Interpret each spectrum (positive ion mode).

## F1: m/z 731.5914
strong (>30%): 414.301 [C26H40NO3+]
medium (5-30%): 147.117 [C11H15+] 158.083 201.164 [C15H21+] 203.146 321.261 [C17H37O5+] 339.266 415.304 416.305 432.310 [C26H42NO4+]
Likely formula C44H75NO6 ([M+NH4]+, ion C44H79N2O6+). Likely class: Steroids and steroid derivatives. (p = 0.92). Retention time: 13.0 min.
Chance of each structure for C44H75NO6 [M+NH4]+: CCCCCCCCC=CCCCCCCCC(=O)OC1CCC2(C)C(C1)CC(O)C1C2CCC2(C)C(C(C)CCC(=O)NCC(=O)O)CCC12 (in silico) (0.05); CCCCCCCCC=CCCCCCCCC(=O)OC1CCC2(C)C(CCC3C2CC(O)C2(C)C(C(C)CCC(=O)NCC(=O)O)CCC32)C1 (in silico) (0.05); other (0.90)

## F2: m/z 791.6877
strong (>30%): 132.102 [C6H14NO2+] 396.349
medium (5-30%): 397.351
weak (<5%): 133.106 265.253 350.340 398.353
The ion is C48H91N2O6+. Likely class: Carboxylic acids and derivatives. (p = 0.98). Retention time: 10.1 min.

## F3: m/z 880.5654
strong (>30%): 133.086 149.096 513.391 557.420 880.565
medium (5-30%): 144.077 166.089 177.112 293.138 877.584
No confident match or formula. Retention time: 12.0 min.

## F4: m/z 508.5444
strong (>30%): 508.544 [precursor]
medium (5-30%): 256.262 [C16H34NO+] 257.267 284.295 [C18H38NO+] 284.331 [C19H42N+] 505.435
The ion is C34H70NO+. (p = 0.96). Retention time: 11.9 min.
Chance of each structure for C34H69NO [M+H]+: N-octadecylhexadecanamide, CCCCCCCCCCCCCCCCCCNC(=O)CCCCCCCCCCCCCCC (0.35); N-(9-butyltetradecyl)-2-hexyl-N-methylnonanamide, CCCCCCCC(CCCCCC)C(=O)N(C)CCCCCCCCC(CCCC)CCCCC (0.12); N-octadecan-9-ylhexadecanamide, CCCCCCCCCCCCCCCC(=O)NC(CCCCCCCC)CCCCCCCCC (0.10); N-hexadecyloctadecan-1-imine oxide, CCCCCCCCCCCCCCCCCC=[N+]([O-])CCCCCCCCCCCCCCCC (0.06); other (0.37)

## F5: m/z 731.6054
strong (>30%): 184.073 [C5H15NO4P+]
medium (5-30%): 124.999 155.009 186.076 376.250 715.538 727.507 728.512 729.523 731.602 [precursor]
[M+H]+ of SM 36:1;O2, C41H83N2O6P (rule-based lipid annotation). Only the total of carbons and double bonds is known. Retention time: 11.1 min.

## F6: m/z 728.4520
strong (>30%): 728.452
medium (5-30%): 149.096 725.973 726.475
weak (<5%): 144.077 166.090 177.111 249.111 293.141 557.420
Unassigned. Retention time: 12.2 min.

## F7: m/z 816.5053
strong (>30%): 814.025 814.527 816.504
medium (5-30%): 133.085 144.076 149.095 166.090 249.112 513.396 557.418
Unassigned. Retention time: 12.1 min.

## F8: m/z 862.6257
strong (>30%): 264.269 [C18H34N+] 520.509 [C34H66NO2+]
medium (5-30%): 252.268 [C17H34N+] 265.272 282.279 [C18H36NO+] 521.512 538.519 [C34H68NO3+] 844.617 [C46H86NO12+ (loss of H2O)] 845.615
weak (<5%): 236.237
Hex2Cer 18:1;O2/16:0, C46H87NO13, [M+H]+ (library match). Double-bond positions are not determined. Belongs to dihexosylceramide. Retention time: 11.6 min.

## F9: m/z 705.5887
strong (>30%): 184.074 [C5H15NO4P+]
medium (5-30%): 185.078 335.254 336.257 337.273 [C21H37O3+] 363.289 [C23H39O3+] 379.281 392.313 393.311 [C21H46O4P+] 705.591 [precursor]
sphingomyelin; SM 34:0;O2; C39H81N2O6P; [M+H]+. Retention time: 9.9 min.

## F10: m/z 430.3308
strong (>30%): 120.081 [C8H10N+] 166.086 [C9H12NO2+]
medium (5-30%): 121.083 167.089 430.329 [precursor]
weak (<5%): 103.053 149.059 384.325
The ion is C27H44NO3+. Likely class: Carboxylic acids and derivatives. (p = 1.00). Retention time: 10.0 min.

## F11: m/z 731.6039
strong (>30%): 184.073 [C5H15NO4P+]
medium (5-30%): 175.135 185.077 313.272 [C19H37O3+] 339.286 376.262 728.502 729.528 731.600 [precursor]
weak (<5%): 337.276
sphingomyelin; SM 36:1;O2; C41H83N2O6P; [M+H]+. Sum composition; the individual chains are not resolved. Retention time: 11.1 min.

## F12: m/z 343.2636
strong (>30%): 343.263 [precursor]
medium (5-30%): 117.069 [C9H9+] 119.086 [C9H11+] 131.085 [C10H11+] 133.101 [C10H13+] 135.117 [C10H15+] 159.117 [C12H15+ (loss of C11H20O2)] 161.132 [C12H17+ (loss of C11H18O2)] 173.133 [C13H17+ (loss of C10H18O2)] 311.236 [C22H31O+ (loss of CH4O)]
The ion is C23H35O2+. (p = 0.99). Retention time: 10.5 min.

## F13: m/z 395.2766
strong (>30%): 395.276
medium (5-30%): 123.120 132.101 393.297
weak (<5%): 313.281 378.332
Not annotated. Retention time: 10.2 min.

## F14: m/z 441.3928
strong (>30%): 247.242 265.251 [C18H33O+ (loss of C9H20O3)] 297.278 [C19H37O2+ (loss of C8H16O2)]
medium (5-30%): 121.101 [C9H13+] 135.117 [C10H15+] 145.123 [C8H17O2+] 163.148 [C12H19+] 266.257 298.282 438.504
Likely formula C27H52O4 ([M+H]+, ion C27H53O4+). Likely class: Fatty Acyls. (p = 0.96). Retention time: 12.8 min.

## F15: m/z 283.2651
strong (>30%): 247.242 [C18H31+ (loss of 2 H2O)] 265.253 [C18H33O+ (loss of H2O)]
medium (5-30%): 121.101 [C9H13+ (loss of C9H22O2)] 135.117 [C10H15+ (loss of C8H20O2)] 139.110 [C9H15O+ (loss of C9H20O)] 149.132 [C11H17+ (loss of C7H18O2)] 153.127 [C10H17O+ (loss of C8H18O)] 163.148 177.163 181.158 [C12H21O+ (loss of C6H14O)]
The ion is C18H35O2+. (p = 1.00). Retention time: 10.1 min.

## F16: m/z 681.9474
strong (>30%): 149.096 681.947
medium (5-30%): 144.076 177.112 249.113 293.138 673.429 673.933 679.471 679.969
Unassigned. Retention time: 12.2 min.

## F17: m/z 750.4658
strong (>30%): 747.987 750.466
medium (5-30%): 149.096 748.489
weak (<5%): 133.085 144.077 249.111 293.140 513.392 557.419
Unassigned. Retention time: 12.1 min.

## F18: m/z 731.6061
strong (>30%): 184.073 [C5H15NO4P+] 379.282
medium (5-30%): 124.998 [C4HN2O3+] 185.076 731.603 [precursor]
weak (<5%): 313.269 319.257 378.306 380.285 727.607
SM 36:1;O2, C41H83N2O6P, [M+H]+; sphingomyelin by its class-specific fragments. Only the total of carbons and double bonds is known. Retention time: 10.8 min.

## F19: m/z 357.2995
strong (>30%): 247.241 [C18H31+ (loss of C3H10O4)] 265.253 [C18H33O+ (loss of C3H8O3)]
medium (5-30%): 111.116 [C8H15+] 121.101 [C9H13+] 149.132 [C11H17+] 163.148 [C12H19+ (loss of C9H22O4)] 191.179 [C14H23+ (loss of C7H18O4)] 266.256 283.262 [C18H35O2+ (loss of C3H6O2)] 339.288 [C21H39O3+ (loss of H2O)]
Level 3: C21H40O4 | [M+H]+ | MG 18:1 or isomer. Class: monoacylglycerol. Retention time: 9.9 min.

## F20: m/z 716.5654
strong (>30%): 264.268 [C18H34N+] 698.555 [C40H76NO8+ (loss of H2O)] 699.555
medium (5-30%): 252.269 [C17H34N+] 265.270 282.278 [C18H36NO+] 306.277 [C20H36NO+] 518.492 [C34H64NO2+ (loss of C6H14O7)] 536.501 [C34H66NO3+ (loss of C6H12O6)] 537.508
Likely formula C40H77NO9 ([M+H]+, ion C40H78NO9+). Likely class: Sphingolipids. (p = 0.96). Retention time: 11.9 min.

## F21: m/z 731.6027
strong (>30%): 184.073 [C5H15NO4P+]
medium (5-30%): 124.998 [C4HN2O3+] 185.078 377.263 731.603 [precursor]
weak (<5%): 184.950 375.285 379.275 381.297 448.279
[M+H]+ of SM 36:1;O2, C41H83N2O6P (rule-based lipid annotation). Retention time: 10.2 min.

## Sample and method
Organism or sample type: Homo sapiens
MS platform: maXis
Study design: Fecal samples from people with cystic fibrosis were profiled by LC-MS for GNPS analysis.
Clinical group: cystic fibrosis
Material: feces
Project: CF Fecal study
MassIVE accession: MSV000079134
